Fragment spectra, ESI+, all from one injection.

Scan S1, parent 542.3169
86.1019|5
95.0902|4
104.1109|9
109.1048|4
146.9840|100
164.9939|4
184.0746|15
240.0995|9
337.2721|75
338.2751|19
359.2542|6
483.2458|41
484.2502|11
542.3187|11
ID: The ion is C26H50NNaO7P+. Class: Glycerophospholipids. RT 6.3 min.
Assigned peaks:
542.3187 = C26H50NNaO7P+ (precursor)
483.2458 = C23H41NaO7P+
359.2542 = C21H36NaO3+
146.9840 = C4H4O4P+

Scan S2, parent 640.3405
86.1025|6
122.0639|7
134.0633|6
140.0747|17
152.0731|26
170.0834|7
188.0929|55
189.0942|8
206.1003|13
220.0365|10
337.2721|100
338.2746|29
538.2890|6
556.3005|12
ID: C29H55NO12P+; most likely C29H54NO12P as [M+H]+. No structure assigned. Class: Glycerophospholipids. RT 6.2 min.
Ranked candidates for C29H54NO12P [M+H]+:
CCCCCC=CCC=CCCCCCCCC(=O)OCC(O)COP(=O)(O)OCCNCC1(O)OCC(O)C(O)C1O (44%)
CCCCCC=CCC=CCCCCCCCC(=O)OC(CO)COP(=O)(O)OCCNCC1(O)OCC(O)C(O)C1O (27%)
Hexosyl LPE 18:2, CCCCCC=CCC=CCCCCCCCC(=O)OC(CO)COP(=O)(O)OCCNC1OC(CO)C(O)C(O)C1O (6%)
none of these (23%)
Assigned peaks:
337.2721 = C21H37O3+
220.0365 = C7H11NO5P+
188.0929 = C8H14NO4+

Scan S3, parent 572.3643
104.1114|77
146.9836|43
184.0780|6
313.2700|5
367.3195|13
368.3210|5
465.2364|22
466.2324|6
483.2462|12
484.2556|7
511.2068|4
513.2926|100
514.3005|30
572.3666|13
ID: C28H56NNaO7P+; most likely C28H56NO7P as [M+Na]+. No structure assigned. Class: Glycerophospholipids. RT 7.4 min.
Assigned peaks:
572.3666 = C28H56NNaO7P+ (precursor)
513.2926 = C25H47NaO7P+
146.9836 = C4H4O4P+

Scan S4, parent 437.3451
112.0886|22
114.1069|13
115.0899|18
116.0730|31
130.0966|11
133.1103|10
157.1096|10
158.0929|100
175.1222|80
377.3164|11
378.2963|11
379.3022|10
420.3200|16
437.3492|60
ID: C24H45N4O3+; most likely C24H44N4O3 as [M+H]+. No structure assigned. Class: Carboxylic acids and derivatives. RT 6.5 min.
Assigned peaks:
437.3492 = C24H45N4O3+ (precursor)
420.3200 = C24H42N3O3+
377.3164 = C23H41N2O2+
175.1222 = C11H15N2+
158.0929 = C6H12N3O2+
157.1096 = C6H13N4O+
130.0966 = C5H12N3O+

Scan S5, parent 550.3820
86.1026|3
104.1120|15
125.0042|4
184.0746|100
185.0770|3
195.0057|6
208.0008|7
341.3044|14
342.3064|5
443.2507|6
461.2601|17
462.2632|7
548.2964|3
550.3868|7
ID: Lipid LPC 20:1 (C28H56NO7P, [M+H]+); chains and positions are not fixed. RT 7.4 min.
Assigned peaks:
550.3868 = C28H57NO7P+ (precursor)
341.3044 = C21H41O3+
208.0008 = C5H7NO6P+
195.0057 = C5H8O6P+

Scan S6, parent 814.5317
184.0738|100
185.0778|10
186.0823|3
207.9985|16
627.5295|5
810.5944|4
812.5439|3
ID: The ion is C45H78NNaO8P+. Class: Glycerophospholipids. This ion alone may not settle the call. RT 13.2 min.
Assigned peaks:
207.9985 = C3H8NNaO6P+

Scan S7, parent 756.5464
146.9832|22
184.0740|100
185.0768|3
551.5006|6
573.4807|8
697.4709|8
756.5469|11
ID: The ion is C42H79NO8P+. Class: Glycerophospholipids. RT 8.4 min.
Assigned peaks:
756.5469 = C42H79NO8P+ (precursor)
551.5006 = C35H67O4+
184.0740 = C5H15NO4P+
146.9832 = C4H4O4P+

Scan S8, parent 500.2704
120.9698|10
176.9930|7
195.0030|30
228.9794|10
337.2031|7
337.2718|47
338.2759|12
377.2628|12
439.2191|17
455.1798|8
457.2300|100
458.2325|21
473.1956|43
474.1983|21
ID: C23H44NNaO7P+; most likely C23H44NO7P as [M+Na]+. No structure assigned. Class: Glycerophospholipids. RT 6.3 min.
Assigned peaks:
457.2300 = C21H39NaO7P+
439.2191 = C21H37NaO6P+
195.0030 = C3H9NaO6P+
176.9930 = C3H7NaO5P+
120.9698 = C2H2O4P+

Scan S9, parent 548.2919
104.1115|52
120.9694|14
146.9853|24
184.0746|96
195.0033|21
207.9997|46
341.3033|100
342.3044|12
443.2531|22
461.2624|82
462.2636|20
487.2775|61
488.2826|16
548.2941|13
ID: The ion is C24H48NNaO9P+. Class: Glycerophospholipids. RT 7.4 min.
Assigned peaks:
548.2941 = C24H48NNaO9P+ (precursor)
487.2775 = C23H45NaO7P+
341.3033 = C21H41O3+
195.0033 = C3H9NaO6P+
146.9853 = C4H4O4P+
120.9694 = C2H2O4P+

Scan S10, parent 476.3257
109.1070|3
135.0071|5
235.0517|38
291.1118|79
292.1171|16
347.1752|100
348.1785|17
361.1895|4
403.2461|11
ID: The ion is C28H47NO3P+. This ion alone may not settle the call. RT 9.7 min.
Assigned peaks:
347.1752 = C20H28O3P+
235.0517 = C12H12O3P+

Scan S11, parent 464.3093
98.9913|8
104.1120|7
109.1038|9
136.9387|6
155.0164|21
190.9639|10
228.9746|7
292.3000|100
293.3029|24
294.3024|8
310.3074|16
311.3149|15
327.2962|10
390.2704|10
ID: The ion is C23H47NO6P+. Class: Glycerophospholipids. RT 6.8 min.
Assigned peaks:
292.3000 = C20H38N+

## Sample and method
Organism or sample type: Mus musculus
Mass spectrometer: maXis 4G
Sample: material: duodenum; extract: methanol-water (7:3); treatment: PLT bile acid gavage
Study: Bile acids gavage experiment
